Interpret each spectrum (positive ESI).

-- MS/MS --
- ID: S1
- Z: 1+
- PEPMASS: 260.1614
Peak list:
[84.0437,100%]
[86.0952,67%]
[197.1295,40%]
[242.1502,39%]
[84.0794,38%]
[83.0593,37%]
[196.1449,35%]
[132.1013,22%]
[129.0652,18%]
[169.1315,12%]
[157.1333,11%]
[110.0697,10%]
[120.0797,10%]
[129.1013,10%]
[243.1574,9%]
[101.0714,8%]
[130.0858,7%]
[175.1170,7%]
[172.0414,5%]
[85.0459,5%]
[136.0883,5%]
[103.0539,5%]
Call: Likely formula C11H21N3O4 ([M+H]+, ion C11H22N3O4+). Likely class: Carboxylic acids and derivatives. Confidence 0.95. Elutes at 1.7 min.
Candidates for C11H21N3O4 [M+H]+, with the chance of each: Gln-Ile, CCC(C)C(NC(=O)C(N)CCC(N)=O)C(=O)O: 10%; Gln-Leu, CC(C)CC(NC(=O)C(N)CCC(N)=O)C(=O)O: 6%; other: 84%
Annotated peaks: 83.0593 = C4H7N2+; 84.0437 = C4H6NO+; 86.0952 = C5H12N+; 101.0714 = C4H9N2O+; 103.0539 = C8H7+; 120.0797 = C8H10N+; 129.0652 = C5H9N2O2+; 129.1013 = C6H13N2O+; 130.0858 = C6H12NO2+; 132.1013 = C6H14NO2+; 157.1333 = C8H17N2O+; 196.1449 = C10H18N3O+; 242.1502 = C11H20N3O3+

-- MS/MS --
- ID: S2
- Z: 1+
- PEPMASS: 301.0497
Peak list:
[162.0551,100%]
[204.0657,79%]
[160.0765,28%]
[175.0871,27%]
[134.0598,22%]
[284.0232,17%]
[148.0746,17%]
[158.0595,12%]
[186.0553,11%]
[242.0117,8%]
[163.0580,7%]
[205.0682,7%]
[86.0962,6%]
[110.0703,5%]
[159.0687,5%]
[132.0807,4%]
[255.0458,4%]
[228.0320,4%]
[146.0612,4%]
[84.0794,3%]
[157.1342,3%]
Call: Likely formula C11H12N2O6S ([M+H]+, ion C11H13N2O6S+). Confidence 0.99. Elutes at 1.7 min.
Candidates for C11H12N2O6S [M+H]+, with the chance of each: NC(Cc1c[nH]c2ccc(OS(=O)(=O)O)cc12)C(=O)O (in silico): 7%; NC(Cc1c[nH]c2cc(OS(=O)(=O)O)ccc12)C(=O)O (in silico): 6%; other: 87%
Annotated peaks: 132.0807 = C9H10N+; 134.0598 = C8H8NO+; 148.0746 = C9H10NO+; 158.0595 = C10H8NO+; 162.0551 = C9H8NO2+; 175.0871 = C10H11N2O+; 204.0657 = C11H10NO3+; 242.0117 = C9H8NO5S+; 284.0232 = C11H10NO6S+

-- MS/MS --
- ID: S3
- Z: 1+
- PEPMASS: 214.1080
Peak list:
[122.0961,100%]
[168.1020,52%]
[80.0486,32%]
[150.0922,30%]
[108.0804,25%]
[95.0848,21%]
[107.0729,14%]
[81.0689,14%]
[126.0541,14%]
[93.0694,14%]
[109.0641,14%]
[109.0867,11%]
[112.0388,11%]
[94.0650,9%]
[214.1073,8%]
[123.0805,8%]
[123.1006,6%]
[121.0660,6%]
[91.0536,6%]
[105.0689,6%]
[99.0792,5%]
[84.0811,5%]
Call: Tentative: kainic acid (C10H15NO4, [M+H]+), C=C(C)C1CNC(C(=O)O)C1CC(=O)O, or a close isomer. Compound class: Organic acids and derivatives / Carboxylic acids and derivatives. Elutes at 1.8 min.
Annotated peaks: 80.0486 = C5H6N+; 81.0689 = C6H9+; 93.0694 = C7H9+; 94.0650 = C6H8N+; 95.0848 = C7H11+; 99.0792 = C6H11O+; 105.0689 = C8H9+; 108.0804 = C7H10N+; 109.0641 = C7H9O+; 112.0388 = C5H6NO2+; 122.0961 = C8H12N+; 123.0805 = C8H11O+; 126.0541 = C6H8NO2+; 168.1020 = C9H14NO2+; 214.1073 = C10H16NO4+ (precursor)

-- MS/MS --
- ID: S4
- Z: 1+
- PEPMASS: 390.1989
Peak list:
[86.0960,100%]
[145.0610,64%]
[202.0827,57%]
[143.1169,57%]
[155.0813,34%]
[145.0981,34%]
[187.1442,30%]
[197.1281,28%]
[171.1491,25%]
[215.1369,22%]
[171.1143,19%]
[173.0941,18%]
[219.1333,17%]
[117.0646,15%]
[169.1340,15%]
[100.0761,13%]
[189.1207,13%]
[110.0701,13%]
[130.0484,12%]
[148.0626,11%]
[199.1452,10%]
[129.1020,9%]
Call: Likely formula C15H27N5O7 ([M+H]+, ion C15H28N5O7+). Likely class: Polypeptides. Confidence 0.90. Elutes at 1.9 min.
Annotated peaks: 86.0960 = C5H12N+; 100.0761 = C5H10NO+; 110.0701 = C5H8N3+; 117.0646 = C4H9N2O2+; 129.1020 = C6H13N2O+; 143.1169 = C7H15N2O+; 145.0610 = C5H9N2O3+; 148.0626 = C8H8N2O+•; 155.0813 = C7H11N2O2+; 169.1340 = C9H17N2O+; 171.1491 = C9H19N2O+; 173.0941 = C10H11N3+•; 187.1442 = C9H19N2O2+; 197.1281 = C10H17N2O2+; 219.1333 = C9H19N2O4+

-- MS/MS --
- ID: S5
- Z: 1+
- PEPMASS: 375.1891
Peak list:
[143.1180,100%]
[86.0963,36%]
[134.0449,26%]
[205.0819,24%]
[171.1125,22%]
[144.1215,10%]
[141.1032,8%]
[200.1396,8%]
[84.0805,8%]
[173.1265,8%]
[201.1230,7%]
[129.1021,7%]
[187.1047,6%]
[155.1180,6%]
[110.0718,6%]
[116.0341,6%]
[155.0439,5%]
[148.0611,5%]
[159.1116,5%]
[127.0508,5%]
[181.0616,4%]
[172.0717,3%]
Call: Likely formula C15H26N4O7 ([M+H]+, ion C15H27N4O7+). Likely class: Polypeptides. Confidence 0.97. Elutes at 2.1 min.
Annotated peaks: 84.0805 = C5H10N+; 86.0963 = C5H12N+; 110.0718 = C5H8N3+; 116.0341 = C4H6NO3+; 129.1021 = C6H13N2O+; 134.0449 = C4H8NO4+; 143.1180 = C7H15N2O+; 155.0439 = C6H7N2O3+; 155.1180 = C8H15N2O+; 159.1116 = C7H15N2O2+; 171.1125 = C8H15N2O2+; 200.1396 = C9H18N3O2+; 201.1230 = C9H17N2O3+; 205.0819 = C7H13N2O5+

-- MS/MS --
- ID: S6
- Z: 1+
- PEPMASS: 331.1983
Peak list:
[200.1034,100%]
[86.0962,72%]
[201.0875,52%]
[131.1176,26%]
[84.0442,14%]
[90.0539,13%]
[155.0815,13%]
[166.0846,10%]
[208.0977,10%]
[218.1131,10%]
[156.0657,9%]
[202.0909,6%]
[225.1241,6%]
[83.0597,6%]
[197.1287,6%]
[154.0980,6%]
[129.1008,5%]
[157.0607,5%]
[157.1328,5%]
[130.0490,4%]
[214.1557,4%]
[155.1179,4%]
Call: Likely formula C14H26N4O5 ([M+H]+, ion C14H27N4O5+). Confidence 0.97. Elutes at 2.2 min.
Candidates for C14H26N4O5 [M+H]+, with the chance of each: Leu-Gln-Ala, CC(C)CC(N)C(=O)NC(CCC(N)=O)C(=O)NC(C)C(=O)O: 6%; Ile-Gln-Ala, CCC(C)C(N)C(=O)NC(CCC(N)=O)C(=O)NC(C)C(=O)O: 5%; other: 89%
Annotated peaks: 83.0597 = C4H7N2+; 84.0442 = C4H6NO+; 86.0962 = C5H12N+; 90.0539 = C3H8NO2+; 130.0490 = C5H8NO3+; 131.1176 = C6H15N2O+; 155.0815 = C7H11N2O2+; 155.1179 = C8H15N2O+; 156.0657 = C7H10NO3+; 157.0607 = C6H9N2O3+; 157.1328 = C8H17N2O+; 166.0846 = C7H10N4O+•; 197.1287 = C10H17N2O2+; 201.0875 = C8H13N2O4+; 218.1131 = C8H16N3O4+; 225.1241 = C11H17N2O3+

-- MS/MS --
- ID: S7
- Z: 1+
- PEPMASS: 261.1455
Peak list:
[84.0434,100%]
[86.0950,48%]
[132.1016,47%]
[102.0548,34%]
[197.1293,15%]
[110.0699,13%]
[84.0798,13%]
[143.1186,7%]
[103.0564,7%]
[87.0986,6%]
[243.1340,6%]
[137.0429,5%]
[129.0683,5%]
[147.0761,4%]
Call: Likely formula C11H20N2O5 ([M+H]+, ion C11H21N2O5+). Likely class: Carboxylic acids and derivatives. Confidence 0.99. Elutes at 2.2 min.
Candidates for C11H20N2O5 [M+H]+, with the chance of each: Glu-Leu, CC(C)CC(NC(=O)C(N)CCC(=O)O)C(=O)O: 50%; glutamylisoleucine, CCC(C)C(NC(=O)C(N)CCC(=O)O)C(=O)O: 4%; other: 46%
Annotated peaks: 84.0434 = C4H6NO+; 84.0798 = C5H10N+; 102.0548 = C4H8NO2+; 132.1016 = C6H14NO2+; 147.0761 = C5H11N2O3+; 243.1340 = C11H19N2O4+

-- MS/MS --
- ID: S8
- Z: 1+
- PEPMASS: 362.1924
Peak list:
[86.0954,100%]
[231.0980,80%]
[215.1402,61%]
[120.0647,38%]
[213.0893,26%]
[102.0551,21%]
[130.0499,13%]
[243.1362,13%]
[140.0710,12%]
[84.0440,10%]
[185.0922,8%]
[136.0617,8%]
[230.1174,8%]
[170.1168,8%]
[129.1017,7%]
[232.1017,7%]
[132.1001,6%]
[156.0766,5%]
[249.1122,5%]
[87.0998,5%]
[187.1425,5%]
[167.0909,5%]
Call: Likely formula C15H27N3O7 ([M+H]+, ion C15H28N3O7+). Likely class: Polypeptides. Confidence 0.99. Elutes at 2.2 min.
Candidates for C15H27N3O7 [M+H]+, with the chance of each: Leu-Glu-Thr, CC(C)CC(N)C(=O)NC(CCC(=O)O)C(=O)NC(C(=O)O)C(C)O: 7%; Ile-Glu-Thr, CCC(C)C(N)C(=O)NC(CCC(=O)O)C(=O)NC(C(=O)O)C(C)O: 3%; other: 90%
Annotated peaks: 84.0440 = C4H6NO+; 86.0954 = C5H12N+; 102.0551 = C4H8NO2+; 120.0647 = C4H10NO3+; 129.1017 = C6H13N2O+; 130.0499 = C5H8NO3+; 140.0710 = C7H10NO2+; 156.0766 = C6H10N3O2+; 167.0909 = C6H15O5+; 170.1168 = C9H16NO2+; 185.0922 = C8H13N2O3+; 187.1425 = C9H19N2O2+; 215.1402 = C13H17N3+•; 230.1174 = C14H16NO2+; 231.0980 = C9H15N2O5+; 243.1362 = C14H17N3O+•; 249.1122 = C14H17O4+

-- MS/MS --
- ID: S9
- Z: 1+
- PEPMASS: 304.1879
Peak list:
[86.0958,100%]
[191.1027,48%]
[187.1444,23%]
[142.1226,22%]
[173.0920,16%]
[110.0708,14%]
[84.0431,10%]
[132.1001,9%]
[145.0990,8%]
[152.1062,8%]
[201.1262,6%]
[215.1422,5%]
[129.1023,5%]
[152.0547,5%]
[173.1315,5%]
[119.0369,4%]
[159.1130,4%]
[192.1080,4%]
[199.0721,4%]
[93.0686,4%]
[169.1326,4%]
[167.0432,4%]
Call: Likely formula C13H25N3O5 ([M+H]+, ion C13H26N3O5+). Likely class: Polypeptides. Confidence 0.93. Elutes at 2.3 min.
Candidates for C13H25N3O5 [M+H]+, with the chance of each: Ile-Thr-Ala, CCC(C)C(N)C(=O)NC(C(=O)NC(C)C(=O)O)C(C)O: 45%; Leu-Thr-Ala, CC(C)CC(N)C(=O)NC(C(=O)NC(C)C(=O)O)C(C)O: 6%; other: 49%
Annotated peaks: 86.0958 = C5H12N+; 110.0708 = C5H8N3+; 129.1023 = C6H13N2O+; 142.1226 = C8H16NO+; 152.0547 = C4H10NO5+; 152.1062 = C9H14NO+; 159.1130 = C7H15N2O2+; 173.0920 = C7H13N2O3+; 187.1444 = C9H19N2O2+; 191.1027 = C7H15N2O4+

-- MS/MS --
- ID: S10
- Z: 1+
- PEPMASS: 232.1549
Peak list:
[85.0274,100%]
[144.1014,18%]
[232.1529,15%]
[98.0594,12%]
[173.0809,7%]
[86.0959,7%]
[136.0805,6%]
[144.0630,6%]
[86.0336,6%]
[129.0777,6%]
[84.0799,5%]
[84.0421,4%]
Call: Fragments are those of a acylcarnitine. Mass fits CAR 4:0, C11H21NO4, as [M+H]+. Branching and the place of the chain on the backbone are not determined. Elutes at 2.3 min.
Annotated peaks: 84.0799 = C5H10N+; 85.0274 = C4H5O2+; 86.0959 = C5H12N+; 98.0594 = C5H8NO+; 144.1014 = C7H14NO2+; 173.0809 = C8H13O4+; 232.1529 = C11H22NO4+ (precursor)

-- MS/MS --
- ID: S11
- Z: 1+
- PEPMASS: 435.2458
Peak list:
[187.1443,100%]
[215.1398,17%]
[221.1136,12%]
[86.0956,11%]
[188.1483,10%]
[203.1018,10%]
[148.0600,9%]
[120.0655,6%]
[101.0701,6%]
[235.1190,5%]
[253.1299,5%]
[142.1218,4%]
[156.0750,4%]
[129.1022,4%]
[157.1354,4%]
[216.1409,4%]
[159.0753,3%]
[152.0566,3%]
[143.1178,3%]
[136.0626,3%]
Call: Likely formula C18H34N4O8 ([M+H]+, ion C18H35N4O8+). Likely class: Polypeptides. Confidence 0.95. Elutes at 2.9 min.
Candidates for C18H34N4O8 [M+H]+, with the chance of each: CC(C)CC(NC(=O)C(N)C(C)O)C(=O)NC(C(=O)NC(C(=O)O)C(C)O)C(C)O (in silico): 5%; CCC(C)C(NC(=O)C(N)C(C)O)C(=O)NC(C(=O)NC(C(=O)O)C(C)O)C(C)O (in silico): 5%; other: 90%
Annotated peaks: 86.0956 = C5H12N+; 101.0701 = C4H9N2O+; 120.0655 = C4H10NO3+; 142.1218 = C8H16NO+; 148.0600 = C5H10NO4+; 187.1443 = C9H19N2O2+; 203.1018 = C8H15N2O4+; 215.1398 = C13H17N3+•; 221.1136 = C8H17N2O5+; 235.1190 = C11H15N4O2+

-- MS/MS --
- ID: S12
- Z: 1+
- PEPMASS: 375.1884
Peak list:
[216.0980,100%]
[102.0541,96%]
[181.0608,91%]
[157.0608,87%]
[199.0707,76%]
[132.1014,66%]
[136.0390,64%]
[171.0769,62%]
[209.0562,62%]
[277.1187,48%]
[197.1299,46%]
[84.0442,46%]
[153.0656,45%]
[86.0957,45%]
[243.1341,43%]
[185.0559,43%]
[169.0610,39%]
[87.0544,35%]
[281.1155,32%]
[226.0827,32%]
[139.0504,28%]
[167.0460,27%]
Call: Likely formula C15H26N4O7 ([M+H]+, ion C15H27N4O7+). Confidence 0.98. Elutes at 2.9 min.
Candidates for C15H26N4O7 [M+H]+, with the chance of each: Asn-Glu-Leu, CC(C)CC(NC(=O)C(CCC(=O)O)NC(=O)C(N)CC(N)=O)C(=O)O: 13%; Asn-Glu-Ile, CCC(C)C(NC(=O)C(CCC(=O)O)NC(=O)C(N)CC(N)=O)C(=O)O: 9%; other: 78%
Annotated peaks: 84.0442 = C4H6NO+; 86.0957 = C5H12N+; 87.0544 = C3H7N2O+; 102.0541 = C4H8NO2+; 132.1014 = C6H14NO2+; 136.0390 = C7H6NO2+; 139.0504 = C6H7N2O2+; 153.0656 = C7H9N2O2+; 157.0608 = C6H9N2O3+; 169.0610 = C7H9N2O3+; 171.0769 = C7H11N2O3+; 181.0608 = C8H9N2O3+; 185.0559 = C7H9N2O4+; 199.0707 = C8H11N2O4+; 216.0980 = C8H14N3O4+; 243.1341 = C11H19N2O4+; 277.1187 = C14H17N2O4+

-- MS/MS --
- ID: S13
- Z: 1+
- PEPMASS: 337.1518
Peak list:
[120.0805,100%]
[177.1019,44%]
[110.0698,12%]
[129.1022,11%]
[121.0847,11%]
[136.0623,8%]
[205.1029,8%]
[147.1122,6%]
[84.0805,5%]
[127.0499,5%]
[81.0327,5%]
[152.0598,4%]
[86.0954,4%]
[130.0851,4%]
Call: Likely formula C15H20N4O5 ([M+H]+, ion C15H21N4O5+). Confidence 0.98. Elutes at 3.0 min.
Candidates for C15H20N4O5 [M+H]+, with the chance of each: Gly-Phe-Asn, NCC(=O)NC(Cc1ccccc1)C(=O)NC(CC(N)=O)C(=O)O: 10%; other: 90%
Annotated peaks: 81.0327 = C5H5O+; 84.0805 = C5H10N+; 120.0805 = C8H10N+; 127.0499 = C5H7N2O2+; 129.1022 = C6H13N2O+; 147.1122 = C6H15N2O2+; 177.1019 = C10H13N2O+

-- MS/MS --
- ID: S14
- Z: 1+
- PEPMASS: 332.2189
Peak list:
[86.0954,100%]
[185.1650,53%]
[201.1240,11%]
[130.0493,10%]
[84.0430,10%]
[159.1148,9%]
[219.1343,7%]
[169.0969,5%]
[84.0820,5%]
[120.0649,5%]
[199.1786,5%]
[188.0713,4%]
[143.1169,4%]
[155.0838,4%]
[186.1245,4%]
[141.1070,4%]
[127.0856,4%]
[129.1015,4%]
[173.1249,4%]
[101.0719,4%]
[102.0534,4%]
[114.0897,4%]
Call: Likely formula C15H29N3O5 ([M+H]+, ion C15H30N3O5+). Confidence 0.94. Elutes at 3.1 min.
Candidates for C15H29N3O5 [M+H]+, with the chance of each: Leu-Val-Thr, CC(C)CC(N)C(=O)NC(C(=O)NC(C(=O)O)C(C)O)C(C)C: 9%; Val-Leu-Thr, CC(C)CC(NC(=O)C(N)C(C)C)C(=O)NC(C(=O)O)C(C)O: 5%; Ile-Val-Thr, CCC(C)C(N)C(=O)NC(C(=O)NC(C(=O)O)C(C)O)C(C)C: 4%; other: 82%
Annotated peaks: 86.0954 = C5H12N+; 120.0649 = C4H10NO3+; 130.0493 = C5H8NO3+; 143.1169 = C7H15N2O+; 169.0969 = C8H13N2O2+; 185.1650 = C10H21N2O+; 219.1343 = C9H19N2O4+

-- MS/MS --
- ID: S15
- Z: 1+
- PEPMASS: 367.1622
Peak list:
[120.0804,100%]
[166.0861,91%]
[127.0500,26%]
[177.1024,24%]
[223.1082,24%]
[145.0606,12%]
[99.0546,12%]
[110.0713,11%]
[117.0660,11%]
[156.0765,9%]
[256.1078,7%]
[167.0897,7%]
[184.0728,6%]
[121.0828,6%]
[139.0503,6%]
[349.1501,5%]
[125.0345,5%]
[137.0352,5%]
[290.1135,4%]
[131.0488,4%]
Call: Likely formula C16H22N4O6 ([M+H]+, ion C16H23N4O6+). Likely class: Polypeptides. Confidence 0.99. Elutes at 3.2 min.
Candidates for C16H22N4O6 [M+H]+, with the chance of each: NC(CO)C(=O)NCC(=O)NCC(=O)NC(Cc1ccccc1)C(=O)O: 27%; NCC(=O)NC(CO)C(=O)NCC(=O)NC(Cc1ccccc1)C(=O)O (in silico): 14%; other: 59%
Annotated peaks: 99.0546 = C4H7N2O+; 110.0713 = C5H8N3+; 117.0660 = C4H9N2O2+; 120.0804 = C8H10N+; 125.0345 = C5H5N2O2+; 127.0500 = C5H7N2O2+; 139.0503 = C6H7N2O2+; 145.0606 = C5H9N2O3+; 156.0765 = C6H10N3O2+; 166.0861 = C9H12NO2+; 177.1024 = C10H13N2O+; 223.1082 = C11H15N2O3+; 256.1078 = C14H14N3O2+; 290.1135 = C14H16N3O4+; 349.1501 = C16H21N4O5+

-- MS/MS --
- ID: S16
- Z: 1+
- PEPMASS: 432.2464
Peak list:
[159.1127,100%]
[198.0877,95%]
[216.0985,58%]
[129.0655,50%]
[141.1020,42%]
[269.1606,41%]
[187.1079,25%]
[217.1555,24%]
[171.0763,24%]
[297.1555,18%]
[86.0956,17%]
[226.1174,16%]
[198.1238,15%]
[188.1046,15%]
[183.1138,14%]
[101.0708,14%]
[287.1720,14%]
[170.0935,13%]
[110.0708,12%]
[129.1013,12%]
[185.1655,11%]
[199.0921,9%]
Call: Likely formula C18H33N5O7 ([M+H]+, ion C18H34N5O7+). Confidence 0.95. Elutes at 3.3 min.
Candidates for C18H33N5O7 [M+H]+, with the chance of each: CC(N)C(=O)NCC(=O)NC(CO)C(=O)NC(C(=O)NC(C(=O)O)C(C)C)C(C)C (in silico): 16%; other: 84%
Annotated peaks: 86.0956 = C5H12N+; 101.0708 = C4H9N2O+; 110.0708 = C5H8N3+; 129.0655 = C5H9N2O2+; 129.1013 = C6H13N2O+; 141.1020 = C7H13N2O+; 159.1127 = C7H15N2O2+; 171.0763 = C7H11N2O3+; 187.1079 = C8H15N2O3+; 198.1238 = C9H16N3O2+; 217.1555 = C13H19N3+•; 226.1174 = C10H16N3O3+; 269.1606 = C12H21N4O3+; 297.1555 = C13H21N4O4+

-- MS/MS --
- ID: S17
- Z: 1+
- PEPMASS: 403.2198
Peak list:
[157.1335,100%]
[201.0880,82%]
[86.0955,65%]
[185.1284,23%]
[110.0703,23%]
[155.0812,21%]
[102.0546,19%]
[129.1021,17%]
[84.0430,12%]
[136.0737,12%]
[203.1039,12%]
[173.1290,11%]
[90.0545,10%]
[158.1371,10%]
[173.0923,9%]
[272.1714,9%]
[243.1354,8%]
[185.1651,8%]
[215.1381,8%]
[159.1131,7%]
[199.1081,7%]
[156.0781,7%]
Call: Likely formula C17H30N4O7 ([M+H]+, ion C17H31N4O7+). Confidence 0.97. Elutes at 3.3 min.
Candidates for C17H30N4O7 [M+H]+, with the chance of each: CC(C)CC(NC(=O)C(C)N)C(=O)NC(CCC(=O)O)C(=O)NC(C)C(=O)O (in silico): 6%; CC(C)CC(NC(=O)C(C)N)C(=O)NC(C)C(=O)NC(CCC(=O)O)C(=O)O: 4%; CCC(C)C(NC(=O)C(C)N)C(=O)NC(CCC(=O)O)C(=O)NC(C)C(=O)O (in silico): 4%; other: 86%
Annotated peaks: 86.0955 = C5H12N+; 90.0545 = C3H8NO2+; 102.0546 = C4H8NO2+; 110.0703 = C5H8N3+; 129.1021 = C6H13N2O+; 136.0737 = C6H8N4+•; 155.0812 = C7H11N2O2+; 157.1335 = C8H17N2O+; 159.1131 = C7H15N2O2+; 173.0923 = C7H13N2O3+; 173.1290 = C8H17N2O2+; 185.1284 = C9H17N2O2+; 185.1651 = C10H21N2O+; 199.1081 = C9H15N2O3+; 201.0880 = C11H11N3O+•; 203.1039 = C11H13N3O+•; 215.1381 = C10H19N2O3+

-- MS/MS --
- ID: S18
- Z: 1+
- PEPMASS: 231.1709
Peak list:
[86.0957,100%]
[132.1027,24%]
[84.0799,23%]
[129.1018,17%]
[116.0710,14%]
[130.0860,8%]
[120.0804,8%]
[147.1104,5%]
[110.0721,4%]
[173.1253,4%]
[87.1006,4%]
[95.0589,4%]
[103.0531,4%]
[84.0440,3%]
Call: Likely formula C11H22N2O3 ([M+H]+, ion C11H23N2O3+). Likely class: Carboxylic acids and derivatives. Confidence 0.94. Elutes at 3.3 min.
Candidates for C11H22N2O3 [M+H]+, with the chance of each: CCCCNCC(=O)NC(C(=O)O)C(C)C: 30%; Leucylvaline, CC(C)CC(N)C(=O)NC(C(=O)O)C(C)C: 12%; H-Ile-Val-OH, CCC(C)C(N)C(=O)NC(C(=O)O)C(C)C: 7%; Valylleucine, CC(C)CC(NC(=O)C(N)C(C)C)C(=O)O: 4%; other: 47%
Annotated peaks: 84.0799 = C5H10N+; 86.0957 = C5H12N+; 116.0710 = C5H10NO2+; 120.0804 = C8H10N+; 129.1018 = C6H13N2O+; 130.0860 = C6H12NO2+

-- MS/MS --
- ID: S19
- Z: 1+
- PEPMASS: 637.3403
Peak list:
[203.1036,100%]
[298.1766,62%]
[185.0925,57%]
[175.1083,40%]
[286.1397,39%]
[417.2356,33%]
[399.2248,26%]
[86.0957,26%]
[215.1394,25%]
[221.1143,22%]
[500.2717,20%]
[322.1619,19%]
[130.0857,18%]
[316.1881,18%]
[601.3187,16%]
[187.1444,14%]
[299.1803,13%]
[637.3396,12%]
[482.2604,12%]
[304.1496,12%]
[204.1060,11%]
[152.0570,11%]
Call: Likely formula C26H48N6O12 ([M+H]+, ion C26H49N6O12+). Confidence 0.92. Elutes at 3.3 min.
Candidates for C26H48N6O12 [M+H]+, with the chance of each: CC(C)CC(N)C(=O)NC(C(=O)NC(C(=O)NC(C(=O)NC(C(=O)NC(C(=O)O)C(C)O)C(C)O)C(C)O)C(C)O)C(C)O (in silico): 17%; CCC(C)C(NC(=O)C(NC(=O)C(NC(=O)C(NC(=O)C(NC(=O)C(N)C(C)O)C(C)O)C(C)O)C(C)O)C(C)O)C(=O)O (in silico): 3%; other: 80%
Annotated peaks: 86.0957 = C5H12N+; 130.0857 = C6H12NO2+; 152.0570 = C5H6N5O+; 185.0925 = C8H13N2O3+; 187.1444 = C9H19N2O2+; 203.1036 = C9H11N6+; 215.1394 = C10H19N2O3+; 221.1143 = C9H13N6O+; 286.1397 = C12H20N3O5+; 304.1496 = C12H22N3O6+; 601.3187 = C26H45N6O10+; 637.3396 = C26H49N6O12+ (precursor)

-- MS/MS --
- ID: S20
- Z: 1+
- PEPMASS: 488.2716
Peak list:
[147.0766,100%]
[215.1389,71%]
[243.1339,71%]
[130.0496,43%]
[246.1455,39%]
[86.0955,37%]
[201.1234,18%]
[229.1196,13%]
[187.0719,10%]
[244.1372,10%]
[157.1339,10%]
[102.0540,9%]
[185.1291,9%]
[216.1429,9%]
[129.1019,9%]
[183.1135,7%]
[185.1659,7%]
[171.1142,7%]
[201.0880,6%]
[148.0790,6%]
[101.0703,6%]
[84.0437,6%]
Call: Likely formula C21H37N5O8 ([M+H]+, ion C21H38N5O8+). Confidence 0.94. Elutes at 3.4 min.
Annotated peaks: 84.0437 = C4H6NO+; 86.0955 = C5H12N+; 101.0703 = C4H9N2O+; 102.0540 = C4H8NO2+; 129.1019 = C6H13N2O+; 130.0496 = C5H8NO3+; 147.0766 = C5H11N2O3+; 157.1339 = C8H17N2O+; 187.0719 = C7H11N2O4+; 201.1234 = C9H17N2O3+; 215.1389 = C10H19N2O3+; 229.1196 = C13H15N3O+•; 243.1339 = C11H19N2O4+

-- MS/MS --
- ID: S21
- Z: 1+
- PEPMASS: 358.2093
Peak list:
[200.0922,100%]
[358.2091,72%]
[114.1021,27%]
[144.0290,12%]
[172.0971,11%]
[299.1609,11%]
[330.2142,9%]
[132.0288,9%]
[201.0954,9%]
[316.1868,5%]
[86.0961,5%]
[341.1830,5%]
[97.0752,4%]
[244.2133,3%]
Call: Level 3: C15H27N5O5 | [M+H]+ | 3-[[(2S)-1-(4-carbamimidamidobutylamino)-4-methyl-1-oxopentan-2-yl]carbamoyl]oxirane-2-carboxylic acid or isomer | CC(C)CC(N=C(O)C1OC1C(=O)O)C(O)=NCCCCNC(=N)N. Elutes at 3.5 min.
Annotated peaks: 86.0961 = C5H12N+; 97.0752 = C5H9N2+; 114.1021 = C5H12N3+; 132.0288 = C4H6NO4+; 144.0290 = C5H6NO4+; 172.0971 = C8H14NO3+; 200.0922 = C9H14NO4+; 244.2133 = C11H26N5O+; 299.1609 = C14H23N2O5+; 316.1868 = C14H26N3O5+; 330.2142 = C14H28N5O4+; 341.1830 = C15H25N4O5+; 358.2091 = C15H28N5O5+ (precursor)

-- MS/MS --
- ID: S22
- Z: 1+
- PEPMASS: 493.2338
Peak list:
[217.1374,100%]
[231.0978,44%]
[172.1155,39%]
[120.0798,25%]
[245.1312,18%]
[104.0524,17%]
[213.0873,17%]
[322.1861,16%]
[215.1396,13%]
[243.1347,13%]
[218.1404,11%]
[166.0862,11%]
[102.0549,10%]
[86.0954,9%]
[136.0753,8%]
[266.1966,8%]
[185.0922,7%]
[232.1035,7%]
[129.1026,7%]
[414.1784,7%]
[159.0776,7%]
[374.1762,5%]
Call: Likely formula C20H36N4O8S ([M+H]+, ion C20H37N4O8S+). Confidence 0.94. Elutes at 3.5 min.
Annotated peaks: 86.0954 = C5H12N+; 102.0549 = C4H8NO2+; 104.0524 = C4H10NS+; 120.0798 = C8H10N+; 129.1026 = C6H13N2O+; 136.0753 = C8H10NO+; 166.0862 = C9H12NO2+; 172.1155 = C9H18NS+; 185.0922 = C8H13N2O3+; 213.0873 = C9H13N2O4+; 215.1396 = C10H19N2O3+; 217.1374 = C10H21N2OS+; 231.0978 = C9H15N2O5+; 243.1347 = C11H19N2O4+; 266.1966 = C12H28NO5+; 322.1861 = C14H28NO7+

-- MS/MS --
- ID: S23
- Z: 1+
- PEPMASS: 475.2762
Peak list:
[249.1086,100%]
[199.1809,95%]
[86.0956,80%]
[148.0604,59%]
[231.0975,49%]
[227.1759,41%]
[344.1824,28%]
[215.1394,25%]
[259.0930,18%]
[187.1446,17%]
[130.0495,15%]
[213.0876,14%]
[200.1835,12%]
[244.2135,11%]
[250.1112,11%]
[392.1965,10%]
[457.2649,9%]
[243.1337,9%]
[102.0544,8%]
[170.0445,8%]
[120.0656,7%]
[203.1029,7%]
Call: Likely formula C21H38N4O8 ([M+H]+, ion C21H39N4O8+). Confidence 0.95. Elutes at 3.5 min.
Candidates for C21H38N4O8 [M+H]+, with the chance of each: CCC(C)C(N)C(=O)NC(CC(C)C)C(=O)NC(C(=O)NC(CCC(=O)O)C(=O)O)C(C)O: 14%; CCC(C)C(N)C(=O)NC(C(=O)NC(C(=O)NC(CCC(=O)O)C(=O)O)C(C)O)C(C)CC (in silico): 8%; CCC(C)C(NC(=O)C(N)CC(C)C)C(=O)NC(C(=O)NC(CCC(=O)O)C(=O)O)C(C)O (in silico): 3%; other: 75%
Annotated peaks: 86.0956 = C5H12N+; 102.0544 = C4H8NO2+; 120.0656 = C4H10NO3+; 130.0495 = C5H8NO3+; 148.0604 = C5H10NO4+; 170.0445 = C7H8NO4+; 187.1446 = C9H19N2O2+; 199.1809 = C11H23N2O+; 203.1029 = C8H15N2O4+; 213.0876 = C9H13N2O4+; 215.1394 = C10H19N2O3+; 227.1759 = C12H23N2O2+; 231.0975 = C9H15N2O5+; 243.1337 = C11H19N2O4+; 249.1086 = C9H17N2O6+; 259.0930 = C10H15N2O6+; 457.2649 = C21H37N4O7+

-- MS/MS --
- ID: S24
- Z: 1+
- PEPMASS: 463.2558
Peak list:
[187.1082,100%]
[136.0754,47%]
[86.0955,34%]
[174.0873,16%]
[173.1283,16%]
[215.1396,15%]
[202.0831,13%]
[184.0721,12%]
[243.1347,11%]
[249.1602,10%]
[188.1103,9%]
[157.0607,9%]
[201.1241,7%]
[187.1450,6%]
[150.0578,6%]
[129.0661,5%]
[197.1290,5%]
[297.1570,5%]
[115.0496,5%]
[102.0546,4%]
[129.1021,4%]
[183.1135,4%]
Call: Likely formula C23H34N4O6 ([M+H]+, ion C23H35N4O6+). Likely class: Polypeptides. Confidence 0.94. Elutes at 3.6 min.
Candidates for C23H34N4O6 [M+H]+, with the chance of each: CCC(C)C(N)C(=O)NC(Cc1ccc(O)cc1)C(=O)N1CCCC1C(=O)NC(C)C(=O)O (in silico): 5%; CC(C)CC(N)C(=O)NC(Cc1ccc(O)cc1)C(=O)N1CCCC1C(=O)NC(C)C(=O)O (in silico): 5%; other: 90%
Annotated peaks: 86.0955 = C5H12N+; 102.0546 = C4H8NO2+; 115.0496 = C4H7N2O2+; 129.0661 = C5H9N2O2+; 129.1021 = C6H13N2O+; 136.0754 = C8H10NO+; 157.0607 = C6H9N2O3+; 173.1283 = C8H17N2O2+; 174.0873 = C6H12N3O3+; 187.1082 = C8H15N2O3+; 197.1290 = C10H17N2O2+; 215.1396 = C10H19N2O3+; 243.1347 = C11H19N2O4+; 249.1602 = C14H21N2O2+

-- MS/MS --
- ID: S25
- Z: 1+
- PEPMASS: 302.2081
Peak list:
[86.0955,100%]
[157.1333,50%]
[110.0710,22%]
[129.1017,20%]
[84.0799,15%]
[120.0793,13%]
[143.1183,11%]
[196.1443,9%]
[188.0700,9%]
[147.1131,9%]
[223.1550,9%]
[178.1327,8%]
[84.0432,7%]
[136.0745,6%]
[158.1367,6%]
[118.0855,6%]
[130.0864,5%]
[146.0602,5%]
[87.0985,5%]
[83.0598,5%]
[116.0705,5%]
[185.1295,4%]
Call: Likely formula C14H27N3O4 ([M+H]+, ion C14H28N3O4+). Confidence 0.94. Elutes at 3.6 min.
Candidates for C14H27N3O4 [M+H]+, with the chance of each: Ala-Leu-Val, CC(C)CC(NC(=O)C(C)N)C(=O)NC(C(=O)O)C(C)C: 12%; Ala-Ile-Val, CCC(C)C(NC(=O)C(C)N)C(=O)NC(C(=O)O)C(C)C: 11%; Leu-Ala-Val, CC(C)CC(N)C(=O)NC(C)C(=O)NC(C(=O)O)C(C)C: 3%; other: 74%
Annotated peaks: 83.0598 = C4H7N2+; 84.0432 = C4H6NO+; 84.0799 = C5H10N+; 86.0955 = C5H12N+; 110.0710 = C5H8N3+; 116.0705 = C5H10NO2+; 118.0855 = C5H12NO2+; 129.1017 = C6H13N2O+; 130.0864 = C6H12NO2+; 136.0745 = C8H10NO+; 143.1183 = C7H15N2O+; 146.0602 = C9H8NO+; 147.1131 = C6H15N2O2+; 157.1333 = C8H17N2O+; 196.1443 = C10H18N3O+

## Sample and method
Sample origin: Kyphosus hawaiiensis
Instrument: maXis
Preparation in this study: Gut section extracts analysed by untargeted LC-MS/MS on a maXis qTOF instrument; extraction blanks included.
Material: gut (foregut or midgut)
Setting: wild-caught
Treatment: wild diet
Data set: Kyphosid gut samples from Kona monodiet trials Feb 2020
Keywords: fish, seaweed, digestion, metabolomics
Accession: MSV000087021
